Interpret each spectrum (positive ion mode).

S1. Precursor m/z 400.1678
strong (>30%): 221.1070 [C15H13N2+] 400.1691 [C21H26N3O3S+ (precursor)]
medium (5-30%): 247.1223 [C17H15N2+] 269.0755 [C15H13N2OS+] 352.2023 [C21H26N3O2+ loss of OS]
weak (<5%): 136.9402 137.9427 158.1208 178.0639 218.9439 219.9496 253.0788 254.0848 255.0774 281.0997 295.0896 [C17H15N2OS+] 301.9519 317.9298
Annotation?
Level 2: Quetiapine Sulfoxide | C21H25N3O3S | [M+H]+ | N1=C(N2CCN(CCOCCO)CC2)c2ccccc2S(=O)c2ccccc21. Class: Organoheterocyclic compounds / Benzothiazepines. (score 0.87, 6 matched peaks). Retention time: 0.5 min.

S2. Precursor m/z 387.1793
strong (>30%): 105.0705 [C8H9+] 387.1798 [C22H27O6+ (precursor)]
medium (5-30%): 121.0650 [C8H9O+]
weak (<5%): 69.0344 77.0375 79.0555 93.0699 103.0553 119.0486 127.0396 267.1176 281.1019 289.0470 305.0956 326.9605 369.0015 369.1689
Which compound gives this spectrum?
Ion formula C22H27O6+; adduct and structure open. Estimated probability 0.99. Retention time: 0.5 min.

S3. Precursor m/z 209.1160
strong (>30%): 91.0549 [C7H7+] 107.0863 [C8H11+] 135.0800 [C9H11O+ loss of C3H6O2] 209.1158 [C12H17O3+ (precursor)]
medium (5-30%): 105.0717 127.1257
weak (<5%): 55.0564 55.0596 57.0364 65.0390 [C5H5+] 79.0556 [C6H7+] 83.0900 135.0441 [C8H7O2+ loss of C4H10O] 135.1195 139.0830 149.0895 151.1143 191.1095
Identity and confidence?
Ion formula C12H17O3+; adduct and structure open. Estimated probability 1.00. Retention time: 0.5 min.

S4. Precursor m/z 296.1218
strong (>30%): 210.0365 [C13H8NS+ from *C1=Nc2ccccc2Sc2ccccc21] 296.1212 [C17H18N3S+ (precursor)]
medium (5-30%): 183.0269 [C12H7S+] 209.0284 221.1074 [C15H13N2+ loss of C2H5NS] 253.0774
weak (<5%): 70.0667 139.0541 149.0222 167.0694 178.0645 184.0284 195.0358 195.0841 219.0904 227.0639 [C13H11N2S+ loss of C4H7N] 247.1251 [C17H15N2+ loss of H3NS] 279.0942 [C17H15N2S+ loss of NH3]
Identity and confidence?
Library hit: c1ccc2c(c1)N=C(N1CCNCC1)c1ccccc1S2; C17H17N3S; [M+H]+. (Organoheterocyclic compounds / Benzothiazepines). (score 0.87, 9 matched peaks). Retention time: 0.6 min.

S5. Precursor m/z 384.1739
strong (>30%): 221.1071 [C15H13N2+] 253.0793 [C15H13N2S+] 384.1737 [C21H26N3O2S+ (precursor)]
medium (5-30%): 210.0370 [C13H8NS+ from *C1=Nc2ccccc2Sc2ccccc21] 247.1223 [C17H15N2+] 279.0949 [C17H15N2S+]
weak (<5%): 158.1173 [C8H16NO2+] 178.0651 209.0282 219.0922 [C15H11N2+]
What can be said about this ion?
C21H25N3O2S, seen as [M+H]+. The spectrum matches Quetiapine, OCCOCCN1CCN(C2=Nc3ccccc3Sc3ccccc32)CC1 (MSI level 2). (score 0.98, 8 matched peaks). Retention time: 0.6 min.

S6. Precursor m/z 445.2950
strong (>30%): 271.2052 [C19H27O+] 445.2943 [C27H41O5+ (precursor)]
medium (5-30%): 157.1014 [C12H13+] 253.1931 427.2852 [C27H39O4+ loss of H2O]
weak (<5%): 59.0625 121.1019 [C9H13+] 133.0997 145.1027 147.1156 159.1168 [C12H15+] 171.1166 175.1108 183.1156 197.1323 225.1688 399.2875 409.2675
Identity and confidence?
Likely formula C27H40O5 ([M+H]+, ion C27H41O5+). Class: Steroids and steroid derivatives. Estimated probability 0.95. Retention time: 0.7 min.

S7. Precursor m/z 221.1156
strong (>30%): 221.1185 [C13H17O3+ (precursor)]
medium (5-30%): 57.0721 125.0611 [C7H9O2+ loss of C6H8O] 137.0595 [C8H9O2+ loss of C5H8O] 165.0539 [C9H9O3+ loss of C4H8] 193.1225 [C12H17O2+ loss of CO]
weak (<5%): 81.0382 82.9997 95.0495 [C6H7O+] 101.0092 109.0285 [C6H5O2+] 111.0456 133.1051 143.0215 143.0536 151.0815 151.1146 175.1110 [C12H15O+ loss of CH2O2]
Annotation?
Ion formula C13H17O3+; adduct and structure open. Estimated probability 1.00. Retention time: 0.9 min.

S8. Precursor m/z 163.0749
strong (>30%): 77.0394 [C6H5+ loss of C4H6O2] 105.0346 [C7H5O+ loss of C3H6O] 163.0759 [C10H11O2+ (precursor)]
medium (5-30%): 51.0257
weak (<5%): 50.0160 53.0394 [C4H5+] 102.9665 103.0555 135.0438
What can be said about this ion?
Ion formula C10H11O2+; adduct and structure open. Estimated probability 1.00. Retention time: 1.0 min.

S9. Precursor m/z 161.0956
strong (>30%): 146.0733 161.0970 [C11H13O+ (precursor)]
medium (5-30%): 77.0400 [C6H5+ loss of C5H8O] 91.0528 103.0551 [C8H7+ loss of C3H6O] 105.0717 115.0536 [C9H7+ loss of C2H6O] 117.0702 [C9H9+ loss of C2H4O] 121.0642 [C8H9O+ loss of C3H4] 127.0531 [C10H7+ loss of CH6O] 131.0497 [C9H7O+ loss of C2H6] 133.1019 [C10H13+ loss of CO] 143.0876 145.0650 [C10H9O+ loss of CH4]
weak (<5%): 51.0265 53.0422 67.0548 [C5H7+ loss of C6H6O] 129.0742
What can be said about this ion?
Ion formula C11H13O+; adduct and structure open. Estimated probability 1.00. Retention time: 1.1 min.

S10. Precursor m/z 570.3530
strong (>30%): 570.3541 [C30H53NO7P+ (precursor)]
medium (5-30%): 184.0735 [C5H15NO4P+] 552.3359
weak (<5%): 104.1068 [C5H14NO+] 125.0010 [C2H6O4P+] 133.0886 295.2324 371.2244 371.2540 [C17H40O6P+] 387.2962 449.1999 507.2758 511.1993 511.2698 553.4071 553.4333
Annotation?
Lipid: LPC 22:5 (C30H52NO7P, [M+H]+). Retention time: 1.6 min.

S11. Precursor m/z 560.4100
strong (>30%): 543.3883 [C30H55O8+ loss of NH3] 560.4142 [C30H58NO8+ (precursor)]
medium (5-30%): 305.2474 [C20H33O2+] 403.2313 [C20H35O8+] 501.2376
weak (<5%): 89.0602 104.1069 121.0639 133.0847 165.0910 [C10H13O2+] 177.1110 209.1160 [C12H17O3+] 221.1401 261.2206 [C18H29O+] 349.2736 437.2047 463.4095 518.3228
Best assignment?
Likely formula C30H54O8 ([M+NH4]+, ion C30H58NO8+). Estimated probability 0.95. Retention time: 1.8 min.
Candidates for C30H54O8 [M+NH4]+, with the chance of each: CCCCCCCCCCc1ccc(OCCOCCOCCOCCOCCOCCOCCO)cc1 (in silico), p=0.11; CCCCCCCC(C)(C)c1ccc(OCCOCCOCCOCCOCCOCCOCCO)cc1 (in silico), p=0.04; not listed, p=0.85

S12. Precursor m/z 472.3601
strong (>30%): 315.1812 [C16H27O6+] 455.3362 [C26H47O6+ loss of NH3] 472.3646 [C26H50NO6+ (precursor)]
medium (5-30%): 89.0607 121.0648 [C8H9O+] 133.0871 165.0916 [C10H13O2+] 195.0353 305.2483 419.3479
weak (<5%): 85.1008 163.1126 177.1121 209.1170 221.1371 261.2272 293.1864 391.3529
What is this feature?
Likely formula C26H46O6 ([M+NH4]+, ion C26H50NO6+). Class: Benzene and substituted derivatives. Estimated probability 0.96. Retention time: 1.9 min.

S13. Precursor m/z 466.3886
strong (>30%): 403.3575 [C27H47O2+ loss of CH5NO2] 413.3399 [C28H45O2+ loss of 2 H2O + NH3] 431.3526 [C28H47O3+ loss of H2O + NH3]
medium (5-30%): 279.2313 [C18H31O2+] 305.2448 333.2747 389.3357 449.3617 [C28H49O4+ loss of NH3] 466.3926 [C28H52NO4+ (precursor)]
weak (<5%): 137.1315 151.1471 189.1632 236.1453 247.2409 301.2297 319.2712 385.3463 389.3510
What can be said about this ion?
Ion formula C28H52NO4+; adduct and structure open. Estimated probability 1.00. Retention time: 2.0 min.

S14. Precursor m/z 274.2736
strong (>30%): 274.2740 [C16H36NO2+ (precursor)]
medium (5-30%): 239.1947 257.2494 [C16H33O2+ loss of NH3]
weak (<5%): 81.0692 [C6H9+] 89.0600 116.9745 154.9776 197.1138 201.0467
Annotation?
Ion formula C16H36NO2+; adduct and structure open. Estimated probability 0.99. Retention time: 2.3 min.

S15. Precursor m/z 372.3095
strong (>30%): 245.2259 [C18H29+] 263.2374 [C18H31O+] 337.2736 [C21H37O3+ loss of H2O + NH3] 355.2854 [C21H39O4+ loss of NH3] 372.3076 [C21H42NO4+ (precursor)]
medium (5-30%): 67.0566 81.0720 95.0878 109.1024 [C8H13+] 121.1033 123.1167 [C9H15+] 133.1026 [C10H13+] 147.1161 [C11H15+] 161.1382 163.1453 175.1430 179.1774 355.1084
What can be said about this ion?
Ion formula C21H42NO4+; adduct and structure open. Estimated probability 1.00. Retention time: 2.4 min.

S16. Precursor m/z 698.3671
strong (>30%): 638.3050 [C36H38F2N7O2+ loss of C3H8O] 698.3624 [C39H46F2N7O3+ (precursor)]
medium (5-30%): 59.0640 526.1782 [C28H22F2N7O2+] 582.2436 [C32H30F2N7O2+] 637.2988 [C38H39F2N4O3+ loss of CH7N3] 639.3054
weak (<5%): 60.0666 338.0338 368.0003 393.0858 [C25H11F2N2O+] 470.1149 525.1699 581.2202 581.2463 [C33H31F2N6O2+] 639.3193 659.2800 659.3113
Identity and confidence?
Best formula C39H45F2N7O3 as [M+H]+; not identified further. Retention time: 2.7 min.

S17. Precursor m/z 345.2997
strong (>30%): 327.2889 [C20H39O3+ loss of H2O]
medium (5-30%): 57.0722 85.1019 [C6H13+] 95.0870 253.2517 [C17H33O+ loss of C3H8O3] 271.2641 [C17H35O2+ loss of C3H6O2] 283.2627 [C18H35O2+ loss of C2H6O2] 328.0786 345.3012 [C20H41O4+ (precursor)]
weak (<5%): 71.0872 81.0717 83.0862 [C6H11+] 97.1017 109.1013 123.1168 195.0368 235.2447 262.9780
Which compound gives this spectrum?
Ion formula C20H41O4+; adduct and structure open. Class: Glycerolipids. Estimated probability 1.00. Retention time: 3.2 min.

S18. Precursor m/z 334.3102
strong (>30%): 317.2853 [C22H37O+ loss of NH3] 334.3105 [C22H40NO+ (precursor)]
medium (5-30%): 67.0567 81.0721 95.0864 [C7H11+] 109.1010 [C8H13+] 123.1171 [C9H15+] 135.1173 [C10H15+] 232.9789
weak (<5%): 93.0702 [C7H9+] 121.1008 [C9H13+] 133.1033 137.1323 [C10H17+] 163.1492 [C12H19+] 264.2359 289.2868 293.0091 299.2699
Identity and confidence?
Ion formula C22H40NO+; adduct and structure open. Estimated probability 0.99. Retention time: 3.5 min.

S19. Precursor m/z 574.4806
strong (>30%): 557.4554 [C36H61O4+ loss of NH3]
medium (5-30%): 195.0379 277.2173 [C18H29O2+] 279.2351 387.3141 473.3495 521.4205 539.4484 [C36H59O3+ loss of H2O + NH3]
weak (<5%): 135.1184 149.1321 161.1365 173.1312 196.0353 261.2184 293.2488 313.2592 455.3608 475.3825
What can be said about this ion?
Ion formula C36H64NO4+; adduct and structure open. Estimated probability 0.99. Retention time: 3.6 min.

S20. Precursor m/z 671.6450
strong (>30%): 319.2996 [C22H39O+] 336.3265 [C22H42NO+] 671.6436 [C44H83N2O2+ (precursor)]
medium (5-30%): 301.2913 [C22H37+] 654.2908
weak (<5%): 59.0616 95.0861 149.1334 184.0759 221.2271 224.2026 254.2469 263.2403 335.1214 441.9851 477.3966 542.1758 654.4964
What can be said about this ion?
Ion formula C44H83N2O2+; adduct and structure open. Estimated probability 0.98. Retention time: 4.0 min.

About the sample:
Sample origin: Homo sapiens
Study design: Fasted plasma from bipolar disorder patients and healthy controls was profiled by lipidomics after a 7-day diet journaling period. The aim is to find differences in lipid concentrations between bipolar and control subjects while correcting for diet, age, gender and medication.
Clinical group: bipolar disorder (type I)
Method: positive mode QTOF
Material: fasted plasma
Project: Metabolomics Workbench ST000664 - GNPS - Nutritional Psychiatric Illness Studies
